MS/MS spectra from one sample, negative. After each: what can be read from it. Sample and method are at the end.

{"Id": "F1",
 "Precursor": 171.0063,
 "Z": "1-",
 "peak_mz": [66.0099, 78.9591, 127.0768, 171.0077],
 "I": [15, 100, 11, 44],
 "label": ["", "O3P- (loss of C3H8O3)", "", "C3H8O6P- (precursor)"]}
Assignment: The ion is C3H8O6P-. Confidence 1.00. RT = 6.1 min Collision energy 20.

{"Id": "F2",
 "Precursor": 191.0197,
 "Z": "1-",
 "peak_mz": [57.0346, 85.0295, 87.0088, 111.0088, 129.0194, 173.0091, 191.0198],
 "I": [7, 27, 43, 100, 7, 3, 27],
 "label": ["C3H5O- (loss of C3H2O6)", "C4H5O2- (loss of C2H2O5)", "C3H3O3- (loss of C3H4O4)", "C5H3O3- (loss of CH4O4)", "C5H5O4- (loss of CH2O3)", "C6H5O6- (loss of H2O)", "C6H7O7- (precursor)"]}
Assignment: Putatively Citric acid (C6H8O7, [M-H]-): O=C(O)CC(O)(CC(=O)O)C(=O)O. Compound class: Organic acids and derivatives > Carboxylic acids and derivatives. RT = 6.2 min Collision energy 30.

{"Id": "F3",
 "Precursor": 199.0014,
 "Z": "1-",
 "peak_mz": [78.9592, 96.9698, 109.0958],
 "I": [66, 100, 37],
 "label": ["O3P- (loss of C4H8O4)", "H2O4P- (loss of C4H6O3)", ""]}
Assignment: The ion is C4H8O7P-. Confidence 1.00. RT = 6.2 min Collision energy 30.

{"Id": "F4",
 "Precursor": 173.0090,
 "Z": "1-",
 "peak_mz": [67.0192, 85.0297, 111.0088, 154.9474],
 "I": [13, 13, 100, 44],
 "label": ["C4H3O- (loss of C2H2O5)", "C4H5O2- (loss of C2O4)", "C5H3O3- (loss of CH2O3)", ""]}
Assignment: Likely formula C6H6O6 ([M-H]-, ion C6H5O6-). Likely class: Carboxylic acids and derivatives. Confidence 0.96. RT = 6.2 min Collision energy 40.
Ranked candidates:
Aconitic acid, O=C(O)C=C(CC(=O)O)C(=O)O as [M-H]- (30%)
Citric acid, O=C(O)CC(O)(CC(=O)O)C(=O)O as [M-H-H2O]- (6%)
4-hydroxy-2,6-dioxooxane-4-carboxylic acid, O=C1CC(O)(C(=O)O)CC(=O)O1 as [M-H]- (in silico) (4%)
3,4-dihydroxyhexa-2,4-dienedioic acid, O=C(O)C=C(O)C(O)=CC(=O)O as [M-H]- (4%)
5-oxooxolane-2,3-dicarboxylic acid, O=C1CC(C(=O)O)C(C(=O)O)O1 as [M-H]- (4%)
something else (52%)

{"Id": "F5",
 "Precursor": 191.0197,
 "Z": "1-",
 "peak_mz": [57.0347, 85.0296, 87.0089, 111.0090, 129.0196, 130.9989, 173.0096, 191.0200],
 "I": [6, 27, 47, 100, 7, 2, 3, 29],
 "label": ["C3H5O- (loss of C3H2O6)", "C4H5O2- (loss of C2H2O5)", "C3H3O3- (loss of C3H4O4)", "C5H3O3- (loss of CH4O4)", "C5H5O4- (loss of CH2O3)", "C4H3O5- from *C(O)(CC(=O)O)C(=O)O", "C6H5O6- (loss of H2O)", "C6H7O7- (precursor)"]}
Assignment: [M-H]- of Citric acid (C6H8O7); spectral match. O=C(O)CC(O)(CC(=O)O)C(=O)O. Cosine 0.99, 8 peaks. RT = 6.2 min Collision energy 30.

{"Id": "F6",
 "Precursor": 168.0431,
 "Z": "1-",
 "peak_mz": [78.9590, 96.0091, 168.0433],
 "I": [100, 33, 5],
 "label": ["O3P- (loss of C4H11NO)", "", "C4H11NO4P- (precursor)"]}
Assignment: Likely formula C4H12NO4P ([M-H]-, ion C4H11NO4P-). Confidence 0.96. RT = 6.3 min Collision energy 40.
Ranked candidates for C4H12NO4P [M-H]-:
Demanyl phosphate, CN(C)CCOP(=O)(O)O (16%)
something else (84%)

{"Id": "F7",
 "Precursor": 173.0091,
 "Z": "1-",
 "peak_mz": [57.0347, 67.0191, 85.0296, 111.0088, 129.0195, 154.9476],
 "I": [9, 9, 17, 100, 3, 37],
 "label": ["C3H5O- (loss of C3O5)", "C4H3O- (loss of C2H2O5)", "C4H5O2- (loss of C2O4)", "C5H3O3- (loss of CH2O3)", "", ""]}
Assignment: Likely formula C6H6O6 ([M-H]-, ion C6H5O6-). Likely class: Carboxylic acids and derivatives. Confidence 0.96. RT = 6.3 min Collision energy 40.
Ranked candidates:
Aconitic acid, O=C(O)C=C(CC(=O)O)C(=O)O as [M-H]- (30%)
Citric acid, O=C(O)CC(O)(CC(=O)O)C(=O)O as [M-H-H2O]- (6%)
4-hydroxy-2,6-dioxooxane-4-carboxylic acid, O=C1CC(O)(C(=O)O)CC(=O)O1 as [M-H]- (in silico) (4%)
3,4-dihydroxyhexa-2,4-dienedioic acid, O=C(O)C=C(O)C(O)=CC(=O)O as [M-H]- (4%)
5-oxooxolane-2,3-dicarboxylic acid, O=C1CC(C(=O)O)C(C(=O)O)O1 as [M-H]- (4%)
something else (52%)

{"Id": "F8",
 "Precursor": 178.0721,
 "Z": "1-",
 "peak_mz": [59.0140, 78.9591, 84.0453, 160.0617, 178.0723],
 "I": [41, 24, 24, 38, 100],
 "label": ["C2H3O2- (loss of C4H9NO3)", "", "C4H6NO- (loss of C2H6O4)", "C6H10NO4- (loss of H2O)", "C6H12NO5- (precursor)"]}
Assignment: The ion is C6H12NO5-. Confidence 1.00. RT = 6.3 min Collision energy 30.
Ranked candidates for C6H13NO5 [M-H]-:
Glucosamine, NC1C(O)OC(CO)C(O)C1O (17%)
Kanosamine, NC(C(O)C=O)C(O)C(O)CO (4%)
6-(aminomethyl)oxane-2,3,4,5-tetrol, NCC1OC(O)C(O)C(O)C1O (3%)
something else (76%)

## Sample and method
MS platform: Thermo Orbitrap Exploris 120
Run type: pooled QC
Run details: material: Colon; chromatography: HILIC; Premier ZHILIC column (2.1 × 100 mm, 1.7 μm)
Project: In Vivo Metabolic Flux Analysis of Glycolysis and the Pentose Phosphate Pathway Using U-¹³C-Glucose Stable Isotope Tracing
Repository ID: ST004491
